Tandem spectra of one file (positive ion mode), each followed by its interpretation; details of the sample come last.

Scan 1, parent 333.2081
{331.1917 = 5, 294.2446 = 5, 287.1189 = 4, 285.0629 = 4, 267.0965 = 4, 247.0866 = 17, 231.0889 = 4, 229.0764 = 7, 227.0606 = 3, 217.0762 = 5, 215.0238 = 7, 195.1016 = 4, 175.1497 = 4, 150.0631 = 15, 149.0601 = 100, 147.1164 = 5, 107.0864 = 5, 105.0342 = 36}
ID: Composition C18H30NaO4+; not identified further. Another ion of the same compound would help confirm this. Confidence 0.92. Eluted at 356 s.
Fragment ions: 149.0601 = C9H9O2+; 107.0864 = C8H11+; 105.0342 = C7H5O+

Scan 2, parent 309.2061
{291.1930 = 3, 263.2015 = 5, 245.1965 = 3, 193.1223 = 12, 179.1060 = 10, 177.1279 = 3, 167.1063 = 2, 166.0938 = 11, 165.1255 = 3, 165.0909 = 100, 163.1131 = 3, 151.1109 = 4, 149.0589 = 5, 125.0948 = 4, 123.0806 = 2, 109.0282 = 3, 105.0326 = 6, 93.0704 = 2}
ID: Composition C18H29O4+; not identified further. Confidence 1.00. Eluted at 387 s.
Fragment ions: 263.2015 = C17H27O2+ (CH2O2 lost); 193.1223 = C12H17O2+; 179.1060 = C11H15O2+; 165.0909 = C10H13O2+; 149.0589 = C9H9O2+; 105.0326 = C7H5O+

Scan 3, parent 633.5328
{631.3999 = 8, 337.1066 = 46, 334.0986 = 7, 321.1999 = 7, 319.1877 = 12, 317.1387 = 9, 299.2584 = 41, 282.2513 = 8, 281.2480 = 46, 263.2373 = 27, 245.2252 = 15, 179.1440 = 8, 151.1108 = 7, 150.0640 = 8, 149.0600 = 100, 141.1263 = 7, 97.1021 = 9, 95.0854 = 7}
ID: Composition C36H73O8+; not identified further. Confidence 0.99. Eluted at 368 s.
Fragment ions: 299.2584 = C18H35O3+; 281.2480 = C18H33O2+; 263.2373 = C18H31O+; 245.2252 = C18H29+; 179.1440 = C12H19O+; 151.1108 = C10H15O+; 149.0600 = C9H9O2+; 141.1263 = C9H17O+; 97.1021 = C7H13+; 95.0854 = C7H11+

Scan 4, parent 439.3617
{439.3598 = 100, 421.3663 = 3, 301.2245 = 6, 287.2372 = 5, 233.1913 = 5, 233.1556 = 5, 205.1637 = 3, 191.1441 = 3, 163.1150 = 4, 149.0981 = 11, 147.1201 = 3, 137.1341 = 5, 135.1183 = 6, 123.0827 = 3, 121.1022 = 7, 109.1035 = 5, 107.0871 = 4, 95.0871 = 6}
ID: Composition C30H47O2+; not identified further. Likely class: Prenol lipids. Confidence 0.94. Eluted at 549 s.
Fragment ions: 439.3598 = C30H47O2+ (precursor); 287.2372 = C20H31O+; 233.1913 = C16H25O+; 233.1556 = C15H21O2+; 191.1441 = C13H19O+; 149.0981 = C10H13O+; 137.1341 = C10H17+; 135.1183 = C10H15+; 121.1022 = C9H13+; 107.0871 = C8H11+; 95.0871 = C7H11+

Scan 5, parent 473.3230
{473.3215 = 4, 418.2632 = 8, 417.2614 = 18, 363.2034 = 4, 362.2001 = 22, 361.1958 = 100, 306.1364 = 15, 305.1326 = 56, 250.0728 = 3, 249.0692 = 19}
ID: Likely formula C29H45O3P ([M+H]+, ion C29H46O3P+). Likely class: Benzene and substituted derivatives. Confidence 0.94. Eluted at 560 s.
Fragment ions: 473.3215 = C29H46O3P+ (precursor); 361.1958 = C21H30O3P+; 305.1326 = C17H22O3P+
Structure candidates for C29H45O3P [M+H]+, most likely first: CC(C)(C)c1ccc(OP(C)(=O)Oc2ccc(C(C)(C)C)cc2C(C)(C)C)c(C(C)(C)C)c1 0.25; bis(2,4-ditert-butylphenyl) methyl phosphite, COP(Oc1ccc(C(C)(C)C)cc1C(C)(C)C)Oc1ccc(C(C)(C)C)cc1C(C)(C)C 0.14; Cc1cc(C(C)(C)C)c(OP(O)Oc2ccc(C(C)(C)C)cc2C(C)(C)C)c(C(C)(C)C)c1 0.11; something else 0.50

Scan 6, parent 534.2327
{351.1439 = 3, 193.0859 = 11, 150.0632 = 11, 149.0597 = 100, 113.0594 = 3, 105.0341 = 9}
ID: Likely formula C27H32O10 ([M+NH4]+, ion C27H36NO10+). Likely class: Benzene and substituted derivatives. Confidence 0.94. Eluted at 388 s.
Fragment ions: 193.0859 = C11H13O3+; 149.0597 = C9H9O2+; 105.0341 = C7H5O+
Structure candidates for C27H32O10 [M+NH4]+, most likely first: O=C(CCCC(=O)OCCOCCOC(=O)c1ccccc1)OCCOCCOC(=O)c1ccccc1 (in silico) 0.17; CC(CC(=O)OCCOCCOC(=O)c1ccccc1)C(=O)OCCOCCOC(=O)c1ccccc1 (in silico) 0.03; something else 0.80

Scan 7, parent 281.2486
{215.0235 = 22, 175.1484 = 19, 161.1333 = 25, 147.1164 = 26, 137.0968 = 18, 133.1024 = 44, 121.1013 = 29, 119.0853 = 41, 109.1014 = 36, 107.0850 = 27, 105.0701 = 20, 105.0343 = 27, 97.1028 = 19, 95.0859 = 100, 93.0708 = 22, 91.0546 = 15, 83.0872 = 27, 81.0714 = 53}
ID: Composition C18H33O2+; not identified further. Confidence 1.00. Eluted at 366 s.
Fragment ions: 147.1164 = C11H15+; 137.0968 = C9H13O+; 133.1024 = C10H13+; 121.1013 = C9H13+; 119.0853 = C9H11+; 109.1014 = C8H13+; 107.0850 = C8H11+; 105.0701 = C8H9+; 97.1028 = C7H13+; 95.0859 = C7H11+; 93.0708 = C7H9+; 91.0546 = C7H7+; 83.0872 = C6H11+; 81.0714 = C6H9+

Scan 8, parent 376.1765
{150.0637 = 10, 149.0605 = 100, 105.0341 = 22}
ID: C20H22O6, seen as [M+NH4]+; assigned to Triethylene glycol dibenzoate, O=C(OCCOCCOCCOC(=O)c1ccccc1)c1ccccc1. Likely class: Benzene and substituted derivatives. Confidence 0.97. Eluted at 365 s.
Fragment ions: 149.0605 = C9H9O2+ (*CCOC(=O)c1ccccc1); 105.0341 = C7H5O+ benzoyl
Structure candidates for C20H22O6 [M+NH4]+, most likely first: Triethylene glycol dibenzoate, O=C(OCCOCCOCCOC(=O)c1ccccc1)c1ccccc1 0.97; something else 0.03

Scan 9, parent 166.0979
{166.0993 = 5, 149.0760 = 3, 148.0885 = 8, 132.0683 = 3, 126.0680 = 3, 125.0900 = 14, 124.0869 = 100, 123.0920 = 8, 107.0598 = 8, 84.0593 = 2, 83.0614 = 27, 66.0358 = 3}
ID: Likely formula C8H11N3O ([M+H]+, ion C8H12N3O+). Likely class: Organonitrogen compounds. Confidence 0.94. Eluted at 729 s.
Fragment ions: 166.0993 = C8H12N3O+ (precursor); 148.0885 = C8H10N3+ (H2O lost); 124.0869 = C6H10N3+ (C2H2O lost); 123.0920 = C7H11N2+ (HNCO lost); 107.0598 = C6H7N2+ (C2H5NO lost); 83.0614 = C4H7N2+ (C4H5NO lost)
Structure candidates for C8H11N3O [M+H]+, most likely first: N-(4,6-dimethylpyrimidin-2-yl)acetamide, CC(=O)Nc1nc(C)cc(C)n1 0.05; N-(2,5-dimethylpyrimidin-4-yl)acetamide, CC(=O)Nc1nc(C)ncc1C (in silico) 0.05; something else 0.90

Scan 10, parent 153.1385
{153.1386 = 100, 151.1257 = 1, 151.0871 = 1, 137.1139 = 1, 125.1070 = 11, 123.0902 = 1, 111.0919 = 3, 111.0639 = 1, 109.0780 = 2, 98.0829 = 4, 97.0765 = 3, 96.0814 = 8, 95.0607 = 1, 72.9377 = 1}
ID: Composition C9H17N2+; not identified further. Confidence 1.00. Eluted at 732 s.
Fragment ions: 153.1386 = C9H17N2+ (precursor); 125.1070 = C7H13N2+ (C2H4 lost); 123.0902 = C7H11N2+ (C2H6 lost); 111.0919 = C6H11N2+ (C3H6 lost); 109.0780 = C6H9N2+ (C3H8 lost); 97.0765 = C5H9N2+ (C4H8 lost); 96.0814 = C6H10N+ (C3H7N lost); 95.0607 = C5H7N2+ (C4H10 lost)

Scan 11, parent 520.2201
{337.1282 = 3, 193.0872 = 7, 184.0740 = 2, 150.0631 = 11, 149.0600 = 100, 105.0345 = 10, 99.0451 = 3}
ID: Likely formula C26H30O10 ([M+NH4]+, ion C26H34NO10+). Likely class: Benzene and substituted derivatives. Confidence 0.97. Eluted at 372 s.
Fragment ions: 193.0872 = C11H13O3+; 149.0600 = C9H9O2+; 105.0345 = C7H5O+
Structure candidates for C26H30O10 [M+NH4]+, most likely first: O=C(CCC(=O)OCCOCCOC(=O)c1ccccc1)OCCOCCOC(=O)c1ccccc1 (in silico) 0.23; something else 0.77

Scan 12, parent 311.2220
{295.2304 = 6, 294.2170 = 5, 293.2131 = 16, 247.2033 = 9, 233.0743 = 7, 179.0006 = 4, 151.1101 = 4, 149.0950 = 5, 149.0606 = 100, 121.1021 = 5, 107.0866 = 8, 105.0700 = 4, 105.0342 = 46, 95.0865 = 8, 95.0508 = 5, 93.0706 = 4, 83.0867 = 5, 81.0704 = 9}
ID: Composition C18H31O4+; not identified further. Confidence 0.90. Eluted at 377 s.
Fragment ions: 293.2131 = C18H29O3+ (H2O lost); 247.2033 = C17H27O+ (CH2O2 + H2O lost); 149.0950 = C10H13O+; 149.0606 = C9H9O2+; 121.1021 = C9H13+; 107.0866 = C8H11+; 105.0342 = C7H5O+; 95.0865 = C7H11+; 95.0508 = C6H7O+; 93.0706 = C7H9+; 83.0867 = C6H11+; 81.0704 = C6H9+

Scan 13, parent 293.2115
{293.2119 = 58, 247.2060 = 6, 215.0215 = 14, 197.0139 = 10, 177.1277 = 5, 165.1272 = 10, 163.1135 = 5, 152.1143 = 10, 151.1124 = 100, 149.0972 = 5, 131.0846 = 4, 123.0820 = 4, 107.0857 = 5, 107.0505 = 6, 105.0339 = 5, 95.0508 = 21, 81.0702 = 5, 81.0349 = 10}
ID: Composition C18H29O3+; not identified further. Confidence 1.00. Eluted at 377 s.
Fragment ions: 293.2119 = C18H29O3+ (precursor); 247.2060 = C17H27O+ (CH2O2 lost); 177.1277 = C12H17O+; 165.1272 = C11H17O+; 163.1135 = C11H15O+; 151.1124 = C10H15O+; 149.0972 = C10H13O+; 131.0846 = C10H11+; 107.0857 = C8H11+; 107.0505 = C7H7O+; 105.0339 = C7H5O+; 95.0508 = C6H7O+; 81.0702 = C6H9+; 81.0349 = C5H5O+

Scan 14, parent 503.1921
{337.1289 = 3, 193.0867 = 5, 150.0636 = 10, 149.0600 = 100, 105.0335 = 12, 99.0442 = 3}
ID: Composition C26H31O10+; not identified further. Likely class: Benzene and substituted derivatives. Confidence 0.99. Eluted at 372 s.
Fragment ions: 193.0867 = C11H13O3+; 149.0600 = C9H9O2+; 105.0335 = C7H5O+

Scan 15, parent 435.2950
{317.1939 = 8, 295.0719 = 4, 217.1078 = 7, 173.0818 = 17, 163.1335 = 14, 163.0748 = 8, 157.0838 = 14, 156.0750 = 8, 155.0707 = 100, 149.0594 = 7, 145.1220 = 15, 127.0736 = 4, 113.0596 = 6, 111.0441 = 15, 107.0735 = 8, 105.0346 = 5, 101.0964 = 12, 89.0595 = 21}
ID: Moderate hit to Bis[2-(2-butoxyethoxy)ethyl] hexandioate, CCCCOCCOCCOC(=O)CCCCC(=O)OCCOCCOCCCC; C22H42O8 as [M+H]+. The formula is firmer than the structure. Eluted at 402 s.
Fragment ions: 317.1939 = C16H29O6+; 217.1078 = C10H17O5+; 173.0818 = C8H13O4+; 163.1335 = C8H19O3+; 155.0707 = C8H11O3+; 145.1220 = C8H17O2+; 113.0596 = C6H9O2+; 111.0441 = C6H7O2+; 101.0964 = C6H13O+; 89.0595 = C4H9O2+

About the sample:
Organism: Homo sapiens
MS platform: maXis
Preparation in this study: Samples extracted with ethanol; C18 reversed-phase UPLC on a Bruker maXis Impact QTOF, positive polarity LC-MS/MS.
Clinical group: healthy late preterm infant
Method: C18 RP-UPLC maXis Impact positive mode
Material: oral cavity swab
